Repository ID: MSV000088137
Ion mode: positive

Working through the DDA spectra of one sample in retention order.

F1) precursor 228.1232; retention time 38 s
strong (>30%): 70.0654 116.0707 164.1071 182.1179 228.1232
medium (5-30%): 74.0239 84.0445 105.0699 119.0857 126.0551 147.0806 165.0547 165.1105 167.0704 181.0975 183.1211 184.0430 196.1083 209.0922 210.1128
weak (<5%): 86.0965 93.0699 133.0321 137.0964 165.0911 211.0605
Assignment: Likely formula C11H17NO4 ([M+H]+, ion C11H18NO4+). Likely class: Carboxylic acids and derivatives. Confidence 0.96.
Assigned peaks: 228.1232 = precursor | 210.1128 = C11H16NO3+ loss of H2O | 182.1179 = C10H16NO2+ loss of CH2O2 | 167.0704 = C9H11O3+ loss of C2H7NO | 165.0911 = C10H13O2+ loss of CH5NO2 | 165.0547 = C9H9O3+ loss of C2H9NO | 164.1071 = C10H14NO+ loss of CH2O2 + H2O | 147.0806 = C10H11O+ loss of CH7NO3 | 137.0964 = C9H13O+ loss of C2H5NO3 | 126.0551 = C6H8NO2+ | 119.0857 = C9H11+ | 116.0707 = C5H10NO2+ | 105.0699 = C8H9+ | 93.0699 = C7H9+ | 86.0965 = C5H12N+ | 84.0445 = C4H6NO+ | 74.0239 = C2H4NO2+ | 70.0654 = C4H8N+

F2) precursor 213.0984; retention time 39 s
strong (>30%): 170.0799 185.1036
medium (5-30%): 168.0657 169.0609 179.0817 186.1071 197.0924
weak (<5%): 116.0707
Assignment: Likely formula C8H12N4O3 ([M+H]+, ion C8H13N4O3+). Confidence 0.92.
Structure candidates for C8H12N4O3 [M+H]+, most likely first: CN(C=O)c1c(N)n(C)c(=O)n(C)c1=O, p=0.48 | not listed, p=0.52
Assigned peaks: 185.1036 = C7H13N4O2+ loss of CO | 170.0799 = C6H10N4O2+• | 169.0609 = C7H9N2O3+ loss of CH4N2 | 116.0707 = C5H10NO2+ loss of C3H3N3O

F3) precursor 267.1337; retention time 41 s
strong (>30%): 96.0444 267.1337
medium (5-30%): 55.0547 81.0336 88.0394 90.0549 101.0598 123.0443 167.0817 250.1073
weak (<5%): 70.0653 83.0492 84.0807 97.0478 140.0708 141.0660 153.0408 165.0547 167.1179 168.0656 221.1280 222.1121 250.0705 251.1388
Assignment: Composition C13H19N2O4+; not identified further. Likely class: Carboxylic acids and derivatives. Confidence 0.94.
Assigned peaks: 267.1337 = precursor | 250.1073 = C13H16NO4+ loss of NH3 | 222.1121 = C12H16NO3+ loss of CH3NO | 221.1280 = C12H17N2O2+ loss of CH2O2 | 168.0656 = C8H10NO3+ loss of C5H9NO | 167.1179 = C9H15N2O+ | 167.0817 = C8H11N2O2+ | 165.0547 = C9H9O3+ | 141.0660 = C6H9N2O2+ | 140.0708 = C7H10NO2+ | 123.0443 = C7H7O2+ | 101.0598 = C5H9O2+ | 96.0444 = C5H6NO+ | 90.0549 = C3H8NO2+ | 88.0394 = C3H6NO2+ | 84.0807 = C5H10N+ | 83.0492 = C5H7O+ | 81.0336 = C5H5O+ | 70.0653 = C4H8N+ | 55.0547 = C4H7+

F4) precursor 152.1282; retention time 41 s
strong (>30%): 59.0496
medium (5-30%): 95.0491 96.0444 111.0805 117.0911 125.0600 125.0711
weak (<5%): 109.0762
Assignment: Likely formula C6H14O3 ([M+NH4]+, ion C6H18NO3+). Likely class: Organooxygen compounds. Confidence 0.93.
Structure candidates for C6H14O3 [M+NH4]+, most likely first: poly(propylene glycol) macromolecule, CC(O)COC(C)CO, p=0.11 | 1,1'-oxydi-2-propanol, CC(O)COCC(C)O, p=0.07 | not listed, p=0.82
Assigned peaks: 117.0911 = C6H13O2+ loss of H2O + NH3 | 59.0496 = C3H7O+ loss of C3H11NO2

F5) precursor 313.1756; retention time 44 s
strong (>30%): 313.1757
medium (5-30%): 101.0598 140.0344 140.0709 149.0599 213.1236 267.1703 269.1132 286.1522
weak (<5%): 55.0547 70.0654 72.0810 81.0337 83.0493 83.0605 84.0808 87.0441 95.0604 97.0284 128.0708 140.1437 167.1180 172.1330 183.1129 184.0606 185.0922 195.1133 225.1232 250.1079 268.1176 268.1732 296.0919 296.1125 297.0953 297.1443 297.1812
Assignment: Likely formula C15H24N2O5 ([M+H]+, ion C15H25N2O5+). Confidence 0.75.
Assigned peaks: 313.1757 = precursor | 297.1443 = C14H21N2O5+ loss of CH4 | 286.1522 = C13H22N2O5+• | 269.1132 = C12H17N2O5+ loss of C3H8 | 268.1176 = C13H18NO5+ loss of C2H7N | 267.1703 = C14H23N2O3+ loss of CH2O2 | 250.1079 = C13H16NO4+ loss of C2H9NO | 225.1232 = C11H17N2O3+ loss of C4H8O2 | 213.1236 = C10H17N2O3+ | 195.1133 = C10H15N2O2+ | 185.0922 = C8H13N2O3+ | 184.0606 = C8H10NO4+ | 183.1129 = C9H15N2O2+ | 172.1330 = C9H18NO2+ | 167.1180 = C9H15N2O+ | 149.0599 = C9H9O2+ | 140.1437 = C9H18N+ | 140.0709 = C7H10NO2+ | 140.0344 = C6H6NO3+ | 128.0708 = C6H10NO2+ | 101.0598 = C5H9O2+ | 97.0284 = C5H5O2+ | 95.0604 = C5H7N2+ | 87.0441 = C4H7O2+ | 84.0808 = C5H10N+ | 83.0605 = C4H7N2+ | 83.0493 = C5H7O+ | 81.0337 = C5H5O+ | 72.0810 = C4H10N+ | 70.0654 = C4H8N+ | 55.0547 = C4H7+

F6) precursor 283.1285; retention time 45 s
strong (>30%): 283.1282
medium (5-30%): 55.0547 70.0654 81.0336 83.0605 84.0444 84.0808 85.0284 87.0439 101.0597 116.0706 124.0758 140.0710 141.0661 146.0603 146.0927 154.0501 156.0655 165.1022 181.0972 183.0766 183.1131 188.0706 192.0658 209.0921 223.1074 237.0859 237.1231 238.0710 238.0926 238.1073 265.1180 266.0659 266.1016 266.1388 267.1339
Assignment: Composition C13H19N2O5+; not identified further. Confidence 0.96.
Assigned peaks: 283.1282 = precursor | 266.1016 = C13H16NO5+ loss of NH3 | 265.1180 = C13H17N2O4+ loss of H2O | 238.1073 = C12H16NO4+ loss of CH3NO | 238.0710 = C11H12NO5+ loss of C2H7N | 237.1231 = C12H17N2O3+ loss of CH2O2 | 223.1074 = C11H15N2O3+ loss of C2H4O2 | 209.0921 = C10H13N2O3+ loss of C3H6O2 | 192.0658 = C10H10NO3+ loss of C3H9NO2 | 188.0706 = C11H10NO2+ loss of C2H9NO3 | 183.1131 = C9H15N2O2+ | 183.0766 = C8H11N2O3+ | 181.0972 = C9H13N2O2+ | 165.1022 = C9H13N2O+ | 156.0655 = C7H10NO3+ | 154.0501 = C7H8NO3+ | 146.0603 = C9H8NO+ | 141.0661 = C6H9N2O2+ | 140.0710 = C7H10NO2+ | 124.0758 = C7H10NO+ | 116.0706 = C5H10NO2+ | 101.0597 = C5H9O2+ | 87.0439 = C4H7O2+ | 85.0284 = C4H5O2+ | 84.0808 = C5H10N+ | 84.0444 = C4H6NO+ | 83.0605 = C4H7N2+ | 81.0336 = C5H5O+ | 70.0654 = C4H8N+ | 55.0547 = C4H7+

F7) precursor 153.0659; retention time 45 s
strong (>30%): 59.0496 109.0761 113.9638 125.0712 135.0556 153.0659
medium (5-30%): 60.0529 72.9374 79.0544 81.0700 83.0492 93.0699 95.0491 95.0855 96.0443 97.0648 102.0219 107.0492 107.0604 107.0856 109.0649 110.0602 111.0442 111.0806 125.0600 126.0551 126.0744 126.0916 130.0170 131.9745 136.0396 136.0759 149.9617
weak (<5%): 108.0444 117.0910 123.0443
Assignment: Likely formula C7H8N2O2 ([M+H]+, ion C7H9N2O2+). Confidence 0.89.
Structure candidates for C7H8N2O2 [M+H]+, most likely first: 3,5-diaminobenzoic acid, Nc1cc(N)cc(C(=O)O)c1, p=0.28 | 3,4-Diaminobenzoic acid, Nc1ccc(C(=O)O)cc1N, p=0.03 | not listed, p=0.69
Assigned peaks: 153.0659 = precursor | 136.0396 = C7H6NO2+ loss of NH3 | 135.0556 = C7H7N2O+ loss of H2O | 126.0551 = C6H8NO2+ loss of HCN | 125.0712 = C6H9N2O+ loss of CO | 111.0442 = C6H7O2+ loss of CH2N2 | 110.0602 = C6H8NO+ loss of HNCO | 109.0761 = C6H9N2+ loss of CO2 | 108.0444 = C6H6NO+ loss of CH3NO | 107.0604 = C6H7N2+ loss of CH2O2 | 97.0648 = C6H9O+ loss of CN2O | 96.0443 = C5H6NO+ loss of C2H3NO | 95.0491 = C6H7O+ loss of CH2N2O | 83.0492 = C5H7O+ loss of C2H2N2O | 81.0700 = C6H9+ loss of CN2O2 | 79.0544 = C6H7+ loss of CH2N2O2 | 59.0496 = C3H7O+ loss of C4H2N2O

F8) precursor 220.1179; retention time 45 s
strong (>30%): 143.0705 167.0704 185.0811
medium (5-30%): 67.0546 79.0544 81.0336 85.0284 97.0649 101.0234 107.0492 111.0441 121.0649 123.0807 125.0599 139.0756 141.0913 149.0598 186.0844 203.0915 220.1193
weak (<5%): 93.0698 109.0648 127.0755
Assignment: Likely formula C9H14O5 ([M+NH4]+, ion C9H18NO5+). Confidence 0.99.
Structure candidates for C9H14O5 [M+NH4]+, most likely first: 3-hydroxy-4-(6-oxooxan-2-yl)butanoic acid, O=C(O)CC(O)CC1CCCC(=O)O1, p=0.04 | 4-oxononanedioic acid, O=C(O)CCCCC(=O)CCC(=O)O, p=0.04 | O=C(O)CCC1CCC(CC(=O)O)O1 (in silico), p=0.03 | not listed, p=0.89
Assigned peaks: 220.1193 = precursor | 203.0915 = C9H15O5+ loss of NH3 | 185.0811 = C9H13O4+ loss of H2O + NH3 | 167.0704 = C9H11O3+ loss of 2 H2O + NH3 | 149.0598 = C9H9O2+ loss of H9NO3 | 143.0705 = C7H11O3+ loss of C2H7NO2 | 141.0913 = C8H13O2+ loss of CH5NO3 | 139.0756 = C8H11O2+ loss of CH7NO3 | 127.0755 = C7H11O2+ loss of C2H7NO3 | 125.0599 = C7H9O2+ loss of C2H9NO3 | 123.0807 = C8H11O+ loss of CH7NO4 | 121.0649 = C8H9O+ loss of CH9NO4 | 111.0441 = C6H7O2+ | 109.0648 = C7H9O+ | 107.0492 = C7H7O+ | 101.0234 = C4H5O3+ | 97.0649 = C6H9O+ | 93.0698 = C7H9+ | 85.0284 = C4H5O2+ | 81.0336 = C5H5O+ | 79.0544 = C6H7+ | 67.0546 = C5H7+

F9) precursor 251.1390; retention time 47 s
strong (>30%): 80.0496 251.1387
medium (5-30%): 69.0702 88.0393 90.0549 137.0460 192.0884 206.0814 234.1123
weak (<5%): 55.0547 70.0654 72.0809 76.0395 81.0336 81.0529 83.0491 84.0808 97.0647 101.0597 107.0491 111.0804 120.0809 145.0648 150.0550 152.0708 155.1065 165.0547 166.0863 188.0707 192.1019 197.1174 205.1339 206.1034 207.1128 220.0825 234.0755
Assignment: Best ion formula, uncertain: C13H19N2O3+. Confidence 0.81.
Assigned peaks: 251.1387 = precursor | 234.1123 = C13H16NO3+ loss of NH3 | 207.1128 = C11H15N2O2+ loss of C2H4O | 206.0814 = C11H12NO3+ loss of C2H7N | 205.1339 = C12H17N2O+ loss of CH2O2 | 197.1174 = C11H17O3+ loss of C2H2N2 | 192.1019 = C11H14NO2+ loss of C2H5NO | 188.0707 = C11H10NO2+ loss of C2H9NO | 166.0863 = C9H12NO2+ loss of C4H7NO | 165.0547 = C9H9O3+ loss of C4H10N2 | 155.1065 = C9H15O2+ loss of C4H4N2O | 152.0708 = C8H10NO2+ loss of C5H9NO | 150.0550 = C8H8NO2+ | 145.0648 = C10H9O+ | 120.0809 = C8H10N+ | 111.0804 = C7H11O+ | 107.0491 = C7H7O+ | 101.0597 = C5H9O2+ | 97.0647 = C6H9O+ | 90.0549 = C3H8NO2+ | 88.0393 = C3H6NO2+ | 84.0808 = C5H10N+ | 83.0491 = C5H7O+ | 81.0336 = C5H5O+ | 80.0496 = C5H6N+ | 76.0395 = C2H6NO2+ | 72.0809 = C4H10N+ | 70.0654 = C4H8N+ | 69.0702 = C5H9+ | 55.0547 = C4H7+

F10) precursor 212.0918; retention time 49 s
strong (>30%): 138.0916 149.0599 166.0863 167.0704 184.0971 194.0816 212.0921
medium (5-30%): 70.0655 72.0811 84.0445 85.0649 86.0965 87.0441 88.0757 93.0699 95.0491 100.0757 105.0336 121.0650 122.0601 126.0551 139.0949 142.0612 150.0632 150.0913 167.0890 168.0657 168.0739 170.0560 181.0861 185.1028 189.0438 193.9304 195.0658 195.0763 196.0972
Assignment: Composition C10H14NO4+; not identified further. Confidence 1.00.
Assigned peaks: 212.0921 = precursor | 195.0658 = C10H11O4+ loss of NH3 | 194.0816 = C10H12NO3+ loss of H2O | 184.0971 = C9H14NO3+ loss of CO | 168.0657 = C8H10NO3+ loss of C2H4O | 167.0704 = C9H11O3+ loss of CH3NO | 166.0863 = C9H12NO2+ loss of CH2O2 | 150.0913 = C9H12NO+ loss of CH2O3 | 149.0599 = C9H9O2+ loss of CH5NO2 | 138.0916 = C8H12NO+ loss of C2H2O3 | 126.0551 = C6H8NO2+ loss of C4H6O2 | 122.0601 = C7H8NO+ loss of C3H6O3 | 121.0650 = C8H9O+ loss of C2H5NO3 | 105.0336 = C7H5O+ | 100.0757 = C5H10NO+ | 95.0491 = C6H7O+ | 93.0699 = C7H9+ | 88.0757 = C4H10NO+ | 87.0441 = C4H7O2+ | 85.0649 = C5H9O+ | 84.0445 = C4H6NO+ | 72.0811 = C4H10N+ | 70.0655 = C4H8N+

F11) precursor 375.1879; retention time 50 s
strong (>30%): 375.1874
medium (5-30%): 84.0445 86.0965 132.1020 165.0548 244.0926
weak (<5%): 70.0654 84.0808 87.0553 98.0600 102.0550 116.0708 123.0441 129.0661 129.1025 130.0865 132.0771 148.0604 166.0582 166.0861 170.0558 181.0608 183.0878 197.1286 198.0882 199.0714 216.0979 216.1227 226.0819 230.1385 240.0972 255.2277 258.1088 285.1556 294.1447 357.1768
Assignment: Likely formula C15H26N4O7 ([M+H]+, ion C15H27N4O7+). Confidence 0.95.
Assigned peaks: 375.1874 = precursor | 357.1768 = C15H25N4O6+ loss of H2O | 294.1447 = C14H20N3O4+ loss of CH7NO3 | 285.1556 = C12H21N4O4+ loss of C3H6O3 | 258.1088 = C10H16N3O5+ | 244.0926 = C9H14N3O5+ | 240.0972 = C10H14N3O4+ | 230.1385 = C11H20NO4+ | 226.0819 = C9H12N3O4+ | 216.1227 = C10H18NO4+ | 216.0979 = C8H14N3O4+ | 199.0714 = C8H11N2O4+ | 198.0882 = C8H12N3O3+ | 197.1286 = C10H17N2O2+ | 183.0878 = C7H11N4O2+ | 181.0608 = C8H9N2O3+ | 170.0558 = C6H8N3O3+ | 166.0861 = C9H12NO2+ | 165.0548 = C9H9O3+ | 148.0604 = C5H10NO4+ | 132.1020 = C6H14NO2+ | 132.0771 = C4H10N3O2+ | 130.0865 = C6H12NO2+ | 129.1025 = C6H13N2O+ | 129.0661 = C5H9N2O2+ | 123.0441 = C7H7O2+ | 116.0708 = C5H10NO2+ | 102.0550 = C4H8NO2+ | 98.0600 = C5H8NO+ | 87.0553 = C3H7N2O+ | 86.0965 = C5H12N+ | 84.0808 = C5H10N+ | 84.0445 = C4H6NO+ | 70.0654 = C4H8N+

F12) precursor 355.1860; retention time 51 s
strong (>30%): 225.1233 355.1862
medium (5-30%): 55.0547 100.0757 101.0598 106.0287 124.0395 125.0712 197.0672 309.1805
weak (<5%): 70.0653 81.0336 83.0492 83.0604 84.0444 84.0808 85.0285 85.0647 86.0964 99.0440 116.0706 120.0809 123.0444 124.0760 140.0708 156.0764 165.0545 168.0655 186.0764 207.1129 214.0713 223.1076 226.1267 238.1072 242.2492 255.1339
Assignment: Best ion formula, uncertain: C17H27N2O6+. Confidence 0.83.
Structure candidates for C17H26N2O6 [M+H]+, most likely first: CC(C)(CO)C(O)C(=O)NCCC(=O)NCCc1ccc(O)c(O)c1, p=0.07 | CC(C)CC1C(=O)N2CCCC2C2(O)OC(C(=O)O)(C(C)C)C(=O)N12, p=0.03 | not listed, p=0.90
Assigned peaks: 355.1862 = precursor | 309.1805 = C16H25N2O4+ loss of CH2O2 | 255.1339 = C12H19N2O4+ | 238.1072 = C12H16NO4+ | 225.1233 = C11H17N2O3+ | 223.1076 = C11H15N2O3+ | 214.0713 = C9H12NO5+ | 207.1129 = C11H15N2O2+ | 186.0764 = C8H12NO4+ | 168.0655 = C8H10NO3+ | 165.0545 = C9H9O3+ | 140.0708 = C7H10NO2+ | 125.0712 = C6H9N2O+ | 124.0760 = C7H10NO+ | 124.0395 = C6H6NO2+ | 123.0444 = C7H7O2+ | 120.0809 = C8H10N+ | 116.0706 = C5H10NO2+ | 106.0287 = C6H4NO+ | 101.0598 = C5H9O2+ | 100.0757 = C5H10NO+ | 99.0440 = C5H7O2+ | 86.0964 = C5H12N+ | 85.0647 = C5H9O+ | 85.0285 = C4H5O2+ | 84.0808 = C5H10N+ | 84.0444 = C4H6NO+ | 83.0604 = C4H7N2+ | 83.0492 = C5H7O+ | 81.0336 = C5H5O+ | 70.0653 = C4H8N+ | 55.0547 = C4H7+

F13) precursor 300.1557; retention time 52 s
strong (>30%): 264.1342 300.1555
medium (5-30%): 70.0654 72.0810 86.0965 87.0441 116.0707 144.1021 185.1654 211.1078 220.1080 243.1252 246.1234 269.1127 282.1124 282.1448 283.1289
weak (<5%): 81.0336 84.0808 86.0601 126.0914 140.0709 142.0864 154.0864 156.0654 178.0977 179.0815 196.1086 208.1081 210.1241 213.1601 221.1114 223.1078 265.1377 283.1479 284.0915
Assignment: Likely formula C13H21N3O5 ([M+H]+, ion C13H22N3O5+). Confidence 0.80.
Assigned peaks: 300.1555 = precursor | 283.1289 = C13H19N2O5+ loss of NH3 | 282.1448 = C13H20N3O4+ loss of H2O | 269.1127 = C12H17N2O5+ loss of CH5N | 264.1342 = C13H18N3O3+ loss of 2 H2O | 246.1234 = C13H16N3O2+ loss of 3 H2O | 223.1078 = C11H15N2O3+ loss of C2H7NO2 | 220.1080 = C11H14N3O2+ loss of C2H8O3 | 213.1601 = C11H21N2O2+ loss of C2HNO3 | 211.1078 = C10H15N2O3+ loss of C3H7NO2 | 210.1241 = C10H16N3O2+ loss of C3H6O3 | 208.1081 = C10H14N3O2+ loss of C3H8O3 | 196.1086 = C9H14N3O2+ | 185.1654 = C10H21N2O+ | 179.0815 = C9H11N2O2+ | 178.0977 = C9H12N3O+ | 156.0654 = C7H10NO3+ | 154.0864 = C8H12NO2+ | 144.1021 = C7H14NO2+ | 142.0864 = C7H12NO2+ | 140.0709 = C7H10NO2+ | 126.0914 = C7H12NO+ | 116.0707 = C5H10NO2+ | 87.0441 = C4H7O2+ | 86.0965 = C5H12N+ | 86.0601 = C4H8NO+ | 84.0808 = C5H10N+ | 81.0336 = C5H5O+ | 72.0810 = C4H10N+ | 70.0654 = C4H8N+

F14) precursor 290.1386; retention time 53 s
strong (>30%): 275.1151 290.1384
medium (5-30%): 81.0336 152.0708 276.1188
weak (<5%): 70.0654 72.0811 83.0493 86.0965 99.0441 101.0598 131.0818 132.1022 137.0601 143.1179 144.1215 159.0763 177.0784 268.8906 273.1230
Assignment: Composition C16H20NO4+; not identified further. Confidence 0.99.
Assigned peaks: 290.1384 = precursor | 275.1151 = C15H17NO4+• | 152.0708 = C8H10NO2+ | 137.0601 = C8H9O2+ | 132.1022 = C6H14NO2+ | 101.0598 = C5H9O2+ | 99.0441 = C5H7O2+ | 86.0965 = C5H12N+ | 83.0493 = C5H7O+ | 81.0336 = C5H5O+ | 72.0811 = C4H10N+ | 70.0654 = C4H8N+

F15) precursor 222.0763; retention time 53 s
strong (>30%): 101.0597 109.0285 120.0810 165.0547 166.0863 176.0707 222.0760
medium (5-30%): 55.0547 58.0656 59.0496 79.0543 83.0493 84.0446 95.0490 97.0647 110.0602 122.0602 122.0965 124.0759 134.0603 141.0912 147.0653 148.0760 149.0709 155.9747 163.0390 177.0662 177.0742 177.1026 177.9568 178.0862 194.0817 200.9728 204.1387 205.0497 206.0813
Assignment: Composition C11H12NO4+; not identified further. Confidence 0.99.
Assigned peaks: 222.0760 = precursor | 205.0497 = C11H9O4+ loss of NH3 | 194.0817 = C10H12NO3+ loss of CO | 178.0862 = C10H12NO2+ loss of CO2 | 176.0707 = C10H10NO2+ loss of CH2O2 | 166.0863 = C9H12NO2+ loss of C2O2 | 165.0547 = C9H9O3+ loss of C2H3NO | 163.0390 = C9H7O3+ loss of C2H5NO | 148.0760 = C9H10NO+ loss of C2H2O3 | 134.0603 = C8H8NO+ loss of C3H4O3 | 124.0759 = C7H10NO+ loss of C4H2O3 | 122.0965 = C8H12N+ loss of C3O4 | 122.0602 = C7H8NO+ | 120.0810 = C8H10N+ | 110.0602 = C6H8NO+ | 109.0285 = C6H5O2+ | 101.0597 = C5H9O2+ | 97.0647 = C6H9O+ | 95.0490 = C6H7O+ | 84.0446 = C4H6NO+ | 83.0493 = C5H7O+ | 79.0543 = C6H7+ | 59.0496 = C3H7O+ | 58.0656 = C3H8N+ | 55.0547 = C4H7+

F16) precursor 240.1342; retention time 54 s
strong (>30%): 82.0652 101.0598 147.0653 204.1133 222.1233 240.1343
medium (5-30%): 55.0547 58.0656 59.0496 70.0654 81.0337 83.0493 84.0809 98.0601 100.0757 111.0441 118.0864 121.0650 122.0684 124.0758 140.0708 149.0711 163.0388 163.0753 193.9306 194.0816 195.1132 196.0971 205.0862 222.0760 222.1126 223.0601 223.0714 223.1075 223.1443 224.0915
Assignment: Best ion formula, uncertain: C11H18N3O3+. Confidence 0.83.
Structure candidates for C11H17N3O3 [M+H]+, most likely first: CC12CC3C4NC(=N)NC3(C)C(O)(CC1O4)O2, p=0.04 | CC12CC3=CNC(=N)NC3(C)C(O)(CC1O)O2, p=0.04 | CC1(C)CC2(O)CC(C(=O)[O-])C3CNC(=[N+]32)N1, p=0.03 | not listed, p=0.89
Assigned peaks: 240.1343 = precursor | 223.1075 = C11H15N2O3+ loss of NH3 | 222.1233 = C11H16N3O2+ loss of H2O | 204.1133 = C11H14N3O+ loss of 2 H2O | 196.0971 = C10H14NO3+ loss of CH4N2 | 195.1132 = C10H15N2O2+ loss of CH3NO | 194.0816 = C10H12NO3+ loss of CH6N2 | 163.0753 = C10H11O2+ loss of CH7N3O | 149.0711 = C8H9N2O+ loss of C3H9NO2 | 140.0708 = C7H10NO2+ | 124.0758 = C7H10NO+ | 121.0650 = C8H9O+ | 118.0864 = C5H12NO2+ | 111.0441 = C6H7O2+ | 101.0598 = C5H9O2+ | 100.0757 = C5H10NO+ | 98.0601 = C5H8NO+ | 84.0809 = C5H10N+ | 83.0493 = C5H7O+ | 82.0652 = C5H8N+ | 81.0337 = C5H5O+ | 70.0654 = C4H8N+ | 59.0496 = C3H7O+ | 58.0656 = C3H8N+ | 55.0547 = C4H7+

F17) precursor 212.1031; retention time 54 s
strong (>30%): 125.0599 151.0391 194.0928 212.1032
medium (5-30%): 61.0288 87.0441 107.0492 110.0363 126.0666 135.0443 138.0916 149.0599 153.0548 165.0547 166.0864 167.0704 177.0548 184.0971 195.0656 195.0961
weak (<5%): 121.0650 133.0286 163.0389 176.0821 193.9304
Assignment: Likely formula C9H13N3O3 ([M+H]+, ion C9H14N3O3+). Confidence 0.96.
Assigned peaks: 212.1032 = precursor | 194.0928 = C9H12N3O2+ loss of H2O | 176.0821 = C9H10N3O+ loss of 2 H2O | 153.0548 = C8H9O3+ loss of CH5N3 | 151.0391 = C8H7O3+ loss of CH7N3 | 138.0916 = C8H12NO+ loss of CH2N2O2 | 135.0443 = C8H7O2+ loss of CH7N3O | 133.0286 = C8H5O2+ loss of CH9N3O | 126.0666 = C5H8N3O+ loss of C4H6O2 | 125.0599 = C7H9O2+ loss of C2H5N3O | 121.0650 = C8H9O+ loss of CH5N3O2 | 107.0492 = C7H7O+ | 87.0441 = C4H7O2+ | 61.0288 = C2H5O2+

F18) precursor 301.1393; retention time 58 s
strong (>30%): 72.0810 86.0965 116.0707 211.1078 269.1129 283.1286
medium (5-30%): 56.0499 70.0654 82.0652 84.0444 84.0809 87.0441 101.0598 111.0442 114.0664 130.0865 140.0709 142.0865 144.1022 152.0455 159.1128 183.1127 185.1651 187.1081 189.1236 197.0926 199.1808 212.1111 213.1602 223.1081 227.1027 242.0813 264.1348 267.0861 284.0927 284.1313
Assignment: Likely formula C13H20N2O6 ([M+H]+, ion C13H21N2O6+). Confidence 0.79.
Assigned peaks: 283.1286 = C13H19N2O5+ loss of H2O | 269.1129 = C12H17N2O5+ loss of CH4O | 227.1027 = C10H15N2O4+ loss of C3H6O2 | 223.1081 = C11H15N2O3+ loss of C2H6O3 | 213.1602 = C11H21N2O2+ loss of C2O4 | 211.1078 = C10H15N2O3+ loss of C3H6O3 | 197.0926 = C9H13N2O3+ | 189.1236 = C8H17N2O3+ | 187.1081 = C8H15N2O3+ | 185.1651 = C10H21N2O+ | 183.1127 = C9H15N2O2+ | 159.1128 = C7H15N2O2+ | 144.1022 = C7H14NO2+ | 142.0865 = C7H12NO2+ | 140.0709 = C7H10NO2+ | 130.0865 = C6H12NO2+ | 116.0707 = C5H10NO2+ | 111.0442 = C6H7O2+ | 101.0598 = C5H9O2+ | 87.0441 = C4H7O2+ | 86.0965 = C5H12N+ | 84.0809 = C5H10N+ | 84.0444 = C4H6NO+ | 82.0652 = C5H8N+ | 72.0810 = C4H10N+ | 70.0654 = C4H8N+ | 56.0499 = C3H6N+
